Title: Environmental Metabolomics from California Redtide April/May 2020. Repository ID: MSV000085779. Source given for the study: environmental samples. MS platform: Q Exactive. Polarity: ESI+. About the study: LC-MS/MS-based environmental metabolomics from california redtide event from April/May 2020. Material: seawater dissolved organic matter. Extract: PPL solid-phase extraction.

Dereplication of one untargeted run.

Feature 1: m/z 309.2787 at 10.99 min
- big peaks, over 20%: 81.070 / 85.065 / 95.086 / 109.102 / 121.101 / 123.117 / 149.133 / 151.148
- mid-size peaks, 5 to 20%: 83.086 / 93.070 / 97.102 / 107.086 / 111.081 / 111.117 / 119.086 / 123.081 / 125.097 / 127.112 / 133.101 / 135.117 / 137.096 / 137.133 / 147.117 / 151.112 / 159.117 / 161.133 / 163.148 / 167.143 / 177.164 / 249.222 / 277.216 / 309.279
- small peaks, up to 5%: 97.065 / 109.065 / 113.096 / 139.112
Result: Ion C20H37O2+, likely [M+H]+ of C20H36O2; structure open.
Peaks: 309.279: C20H37O2+ (precursor); 249.222: C17H29O+ loss of C3H8O; 177.164: C13H21+; 167.143: C11H19O+; 163.148: C12H19+; 161.133: C12H17+; 159.117: C12H15+; 151.148: C11H19+; 151.112: C10H15O+; 149.133: C11H17+; 139.112: C9H15O+; 137.133: C10H17+; 127.112: C8H15O+; 125.097: C8H13O+; 123.117: C9H15+; 119.086: C9H11+; 113.096: C7H13O+; 111.117: C8H15+; 111.081: C7H11O+; 109.102: C8H13+; 109.065: C7H9O+; 107.086: C8H11+; 97.102: C7H13+; 97.065: C6H9O+; 95.086: C7H11+; 93.070: C7H9+; 85.065: C5H9O+; 83.086: C6H11+; 81.070: C6H9+

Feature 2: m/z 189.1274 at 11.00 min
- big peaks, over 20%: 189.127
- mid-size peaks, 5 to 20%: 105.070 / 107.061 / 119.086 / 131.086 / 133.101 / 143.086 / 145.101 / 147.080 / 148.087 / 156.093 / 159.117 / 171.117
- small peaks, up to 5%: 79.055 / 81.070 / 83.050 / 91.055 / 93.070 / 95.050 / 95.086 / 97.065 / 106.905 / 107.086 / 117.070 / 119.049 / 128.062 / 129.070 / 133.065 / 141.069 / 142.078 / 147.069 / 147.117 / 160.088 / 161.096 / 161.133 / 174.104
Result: The ion is C13H17O+.
Peaks: 189.127: C13H17O+ (precursor); 174.104: C12H14O+•; 171.117: C13H15+ loss of H2O; 161.133: C12H17+ loss of CO; 161.096: C11H13O+ loss of C2H4; 159.117: C12H15+ loss of CH2O; 156.093: C12H12+•; 147.080: C10H11O+ loss of C3H6; 145.101: C11H13+ loss of C2H4O; 143.086: C11H11+ loss of C2H6O; 142.078: C11H10+•; 133.065: C9H9O+ loss of C4H8; 131.086: C10H11+ loss of C3H6O; 129.070: C10H9+ loss of C3H8O; 128.062: C10H8+•; 119.086: C9H11+ loss of C4H6O; 119.049: C8H7O+ loss of C5H10; 117.070: C9H9+ loss of C4H8O; 107.086: C8H11+ loss of C5H6O; 105.070: C8H9+ loss of C5H8O; 97.065: C6H9O+ loss of C7H8; 95.086: C7H11+ loss of C6H6O; 95.050: C6H7O+ loss of C7H10; 93.070: C7H9+ loss of C6H8O; 91.055: C7H7+ loss of C6H10O; 83.050: C5H7O+; 81.070: C6H9+; 79.055: C6H7+

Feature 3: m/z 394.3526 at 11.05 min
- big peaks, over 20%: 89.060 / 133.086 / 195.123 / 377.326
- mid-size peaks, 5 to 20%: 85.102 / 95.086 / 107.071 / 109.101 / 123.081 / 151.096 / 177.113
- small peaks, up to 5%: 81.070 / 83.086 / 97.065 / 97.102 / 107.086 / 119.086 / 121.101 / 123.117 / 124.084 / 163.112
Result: Ion C21H48NO5+, likely [M+NH4]+ of C21H44O5; structure open. Likely class: Organooxygen compounds.
Candidates for C21H44O5 [M+NH4]+, with the chance of each: 2-[2-[2-(2-tridecoxyethoxy)ethoxy]ethoxy]ethanol, CCCCCCCCCCCCCOCCOCCOCCOCCO, p=0.13; 2-[2-[2-(2-tridecan-7-yloxyethoxy)ethoxy]ethoxy]ethanol, CCCCCCC(CCCCCC)OCCOCCOCCOCCO, p=0.06; CCCCCCCCCCCC(C)OCCOCCOCCOCCO (in silico), p=0.04; none of these, p=0.77
Peaks: 377.326: C21H45O5+ loss of NH3; 195.123: C8H19O5+; 151.096: C6H15O4+; 109.101: C8H13+; 107.071: C4H11O3+; 95.086: C7H11+; 85.102: C6H13+

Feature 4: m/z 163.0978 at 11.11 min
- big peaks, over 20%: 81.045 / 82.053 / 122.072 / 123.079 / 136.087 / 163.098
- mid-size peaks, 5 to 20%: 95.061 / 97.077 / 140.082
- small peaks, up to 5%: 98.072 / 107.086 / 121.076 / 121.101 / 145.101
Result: The ion is C8H11N4+.
Peaks: 163.098: C8H11N4+ (precursor); 136.087: C7H10N3+ loss of HCN; 122.072: C6H8N3+ loss of C2H3N; 97.077: C5H9N2+ loss of C3H2N2; 95.061: C5H7N2+ loss of C3H4N2; 81.045: C4H5N2+ loss of C4H6N2

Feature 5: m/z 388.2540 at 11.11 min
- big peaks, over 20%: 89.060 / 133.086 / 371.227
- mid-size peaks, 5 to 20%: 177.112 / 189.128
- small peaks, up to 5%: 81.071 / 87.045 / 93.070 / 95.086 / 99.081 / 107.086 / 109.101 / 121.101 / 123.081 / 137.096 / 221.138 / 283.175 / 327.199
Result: [M+NH4]+ of C16H34O9: Octaethylene glycol, OCCOCCOCCOCCOCCOCCOCCOCCO, or an isomer much like it. Likely class: Organooxygen compounds.
Candidates for C16H34O9 [M+NH4]+, with the chance of each: Octaethylene glycol, OCCOCCOCCOCCOCCOCCOCCOCCO, p=0.45; none of these, p=0.55
Peaks: 189.128: C13H17O+; 177.112: C8H17O4+; 109.101: C8H13+; 89.060: C4H9O2+

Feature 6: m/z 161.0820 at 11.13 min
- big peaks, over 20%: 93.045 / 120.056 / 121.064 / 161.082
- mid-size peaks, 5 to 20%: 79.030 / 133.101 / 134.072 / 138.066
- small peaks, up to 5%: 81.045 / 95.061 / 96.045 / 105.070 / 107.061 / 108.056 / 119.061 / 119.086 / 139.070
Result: The ion is C8H9N4+.
Peaks: 161.082: C8H9N4+ (precursor); 134.072: C7H8N3+ loss of HCN; 121.064: C6H7N3+•; 120.056: C6H6N3+ loss of C2H3N; 93.045: C5H5N2+ loss of C3H4N2; 79.030: C4H3N2+ loss of C4H6N2

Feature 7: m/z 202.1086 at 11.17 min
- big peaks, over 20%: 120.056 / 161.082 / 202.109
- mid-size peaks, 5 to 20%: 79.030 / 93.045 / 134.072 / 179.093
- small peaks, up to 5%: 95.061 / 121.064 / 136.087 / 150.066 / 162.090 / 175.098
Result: The ion is C10H12N5+.
Peaks: 202.109: C10H12N5+ (precursor); 175.098: C9H11N4+ loss of HCN; 161.082: C8H9N4+ loss of C2H3N; 134.072: C7H8N3+ loss of C3H4N2; 120.056: C6H6N3+ loss of C4H6N2; 93.045: C5H5N2+; 79.030: C4H3N2+

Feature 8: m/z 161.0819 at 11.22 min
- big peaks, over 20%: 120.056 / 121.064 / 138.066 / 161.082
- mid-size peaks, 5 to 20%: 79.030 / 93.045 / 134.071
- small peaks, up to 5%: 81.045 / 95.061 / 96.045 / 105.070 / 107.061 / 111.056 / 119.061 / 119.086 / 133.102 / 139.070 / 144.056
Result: The ion is C8H9N4+.
Peaks: 161.082: C8H9N4+ (precursor); 134.071: C7H8N3+ loss of HCN; 121.064: C6H7N3+•; 120.056: C6H6N3+ loss of C2H3N; 119.061: C7H7N2+ loss of CH2N2; 107.061: C6H7N2+ loss of C2H2N2; 93.045: C5H5N2+ loss of C3H4N2; 79.030: C4H3N2+ loss of C4H6N2

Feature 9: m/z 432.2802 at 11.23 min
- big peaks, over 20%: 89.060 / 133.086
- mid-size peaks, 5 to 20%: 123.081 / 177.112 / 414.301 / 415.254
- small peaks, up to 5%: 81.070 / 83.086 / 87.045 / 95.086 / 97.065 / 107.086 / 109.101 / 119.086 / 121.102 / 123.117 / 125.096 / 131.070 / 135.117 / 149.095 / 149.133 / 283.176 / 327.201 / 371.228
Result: [M+NH4]+ of C18H38O10: Nonaethylene glycol, OCCOCCOCCOCCOCCOCCOCCOCCOCCO, or an isomer much like it. Likely class: Organooxygen compounds.
Candidates for C18H38O10 [M+NH4]+, with the chance of each: Nonaethylene glycol, OCCOCCOCCOCCOCCOCCOCCOCCOCCO, p=0.43; none of these, p=0.57
Peaks: 415.254: C18H39O10+ loss of NH3; 177.112: C8H17O4+; 109.101: C8H13+; 107.086: C8H11+; 95.086: C7H11+; 89.060: C4H9O2+; 87.045: C4H7O2+

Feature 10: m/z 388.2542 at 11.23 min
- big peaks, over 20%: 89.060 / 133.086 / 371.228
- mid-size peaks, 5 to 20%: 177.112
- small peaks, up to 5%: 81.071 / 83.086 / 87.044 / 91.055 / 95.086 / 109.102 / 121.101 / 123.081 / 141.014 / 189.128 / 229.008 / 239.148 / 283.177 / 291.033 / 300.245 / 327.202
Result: [M+NH4]+ of C16H34O9: Octaethylene glycol, OCCOCCOCCOCCOCCOCCOCCOCCO, or an isomer much like it. Likely class: Organooxygen compounds.
Candidates for C16H34O9 [M+NH4]+, with the chance of each: Octaethylene glycol, OCCOCCOCCOCCOCCOCCOCCOCCO, p=0.45; none of these, p=0.55
Peaks: 371.228: C16H35O9+ loss of NH3; 327.202: C14H31O8+ loss of C2H7NO; 177.112: C8H17O4+; 89.060: C4H9O2+

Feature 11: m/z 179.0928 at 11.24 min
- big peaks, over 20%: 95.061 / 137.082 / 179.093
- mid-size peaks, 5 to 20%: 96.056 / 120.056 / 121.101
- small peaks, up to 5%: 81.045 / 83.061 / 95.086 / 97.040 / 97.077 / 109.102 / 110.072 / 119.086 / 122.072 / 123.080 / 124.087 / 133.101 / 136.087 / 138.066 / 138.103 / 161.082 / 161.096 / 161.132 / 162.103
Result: The ion is C8H11N4O+.
Peaks: 179.093: C8H11N4O+ (precursor); 137.082: C6H9N4+ loss of C2H2O; 120.056: C6H6N3+ loss of C2H5NO; 110.072: C5H8N3+ loss of C3H3NO; 97.040: C4H5N2O+ loss of C4H6N2; 96.056: C4H6N3+ loss of C4H5NO; 95.061: C5H7N2+ loss of C3H4N2O

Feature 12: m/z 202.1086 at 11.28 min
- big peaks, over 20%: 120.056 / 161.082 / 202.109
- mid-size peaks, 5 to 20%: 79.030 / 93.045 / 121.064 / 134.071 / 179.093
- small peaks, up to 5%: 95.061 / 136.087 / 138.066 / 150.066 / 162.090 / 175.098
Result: The ion is C10H12N5+.
Peaks: 202.109: C10H12N5+ (precursor); 175.098: C9H11N4+ loss of HCN; 161.082: C8H9N4+ loss of C2H3N; 134.071: C7H8N3+ loss of C3H4N2; 120.056: C6H6N3+ loss of C4H6N2; 93.045: C5H5N2+; 79.030: C4H3N2+

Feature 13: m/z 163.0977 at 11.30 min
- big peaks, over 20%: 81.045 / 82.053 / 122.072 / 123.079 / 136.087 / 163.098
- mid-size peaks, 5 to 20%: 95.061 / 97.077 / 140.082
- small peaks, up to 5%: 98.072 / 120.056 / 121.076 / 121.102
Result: The ion is C8H11N4+.
Peaks: 163.098: C8H11N4+ (precursor); 136.087: C7H10N3+ loss of HCN; 122.072: C6H8N3+ loss of C2H3N; 121.076: C7H9N2+ loss of CH2N2; 97.077: C5H9N2+ loss of C3H2N2; 95.061: C5H7N2+ loss of C3H4N2; 81.045: C4H5N2+ loss of C4H6N2

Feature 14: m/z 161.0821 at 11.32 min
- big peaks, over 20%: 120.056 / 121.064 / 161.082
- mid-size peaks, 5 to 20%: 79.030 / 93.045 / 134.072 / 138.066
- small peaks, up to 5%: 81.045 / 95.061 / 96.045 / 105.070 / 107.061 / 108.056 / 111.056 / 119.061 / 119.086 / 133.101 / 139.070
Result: The ion is C8H9N4+.
Peaks: 161.082: C8H9N4+ (precursor); 134.072: C7H8N3+ loss of HCN; 121.064: C6H7N3+•; 120.056: C6H6N3+ loss of C2H3N; 107.061: C6H7N2+ loss of C2H2N2; 93.045: C5H5N2+ loss of C3H4N2; 79.030: C4H3N2+ loss of C4H6N2

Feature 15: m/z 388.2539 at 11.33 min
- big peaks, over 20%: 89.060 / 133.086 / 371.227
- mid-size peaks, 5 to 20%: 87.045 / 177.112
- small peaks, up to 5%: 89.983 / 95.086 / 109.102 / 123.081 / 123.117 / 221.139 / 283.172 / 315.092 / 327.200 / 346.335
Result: [M+NH4]+ of C16H34O9: Octaethylene glycol, OCCOCCOCCOCCOCCOCCOCCOCCO, or an isomer much like it. Likely class: Organooxygen compounds.
Candidates for C16H34O9 [M+NH4]+, with the chance of each: Octaethylene glycol, OCCOCCOCCOCCOCCOCCOCCOCCO, p=0.45; none of these, p=0.55
Peaks: 371.227: C16H35O9+ loss of NH3; 177.112: C8H17O4+; 109.102: C8H13+; 95.086: C7H11+; 89.060: C4H9O2+; 87.045: C4H7O2+

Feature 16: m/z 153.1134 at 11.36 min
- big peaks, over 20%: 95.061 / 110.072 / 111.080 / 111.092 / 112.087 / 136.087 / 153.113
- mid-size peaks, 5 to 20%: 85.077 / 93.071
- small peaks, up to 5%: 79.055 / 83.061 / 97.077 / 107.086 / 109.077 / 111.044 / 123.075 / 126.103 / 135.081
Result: The ion is C7H13N4+.
Peaks: 153.113: C7H13N4+ (precursor); 136.087: C7H10N3+ loss of NH3; 112.087: C5H10N3+ loss of C2H3N; 111.092: C6H11N2+ loss of CH2N2; 110.072: C5H8N3+ loss of C2H5N; 109.077: C6H9N2+ loss of CH4N2; 95.061: C5H7N2+ loss of C2H6N2; 85.077: C4H9N2+ loss of C3H4N2

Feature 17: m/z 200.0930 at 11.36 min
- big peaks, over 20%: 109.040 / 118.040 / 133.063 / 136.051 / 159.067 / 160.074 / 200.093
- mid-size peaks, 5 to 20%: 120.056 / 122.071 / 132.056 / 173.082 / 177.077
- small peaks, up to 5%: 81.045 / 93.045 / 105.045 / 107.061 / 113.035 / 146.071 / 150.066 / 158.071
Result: The ion is C10H10N5+.
Peaks: 200.093: C10H10N5+ (precursor); 173.082: C9H9N4+ loss of HCN; 160.074: C8H8N4+•; 159.067: C8H7N4+ loss of C2H3N; 133.063: C7H7N3+•; 132.056: C7H6N3+ loss of C3H4N2; 122.071: C6H8N3+ loss of C4H2N2; 120.056: C6H6N3+ loss of C4H4N2; 118.040: C6H4N3+ loss of C4H6N2; 93.045: C5H5N2+; 81.045: C4H5N2+

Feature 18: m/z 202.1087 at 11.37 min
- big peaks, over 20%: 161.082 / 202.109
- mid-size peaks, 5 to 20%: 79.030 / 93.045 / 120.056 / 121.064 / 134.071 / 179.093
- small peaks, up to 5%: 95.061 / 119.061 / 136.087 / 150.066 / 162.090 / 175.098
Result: The ion is C10H12N5+.
Peaks: 202.109: C10H12N5+ (precursor); 161.082: C8H9N4+ loss of C2H3N; 134.071: C7H8N3+ loss of C3H4N2; 120.056: C6H6N3+ loss of C4H6N2; 93.045: C5H5N2+; 79.030: C4H3N2+
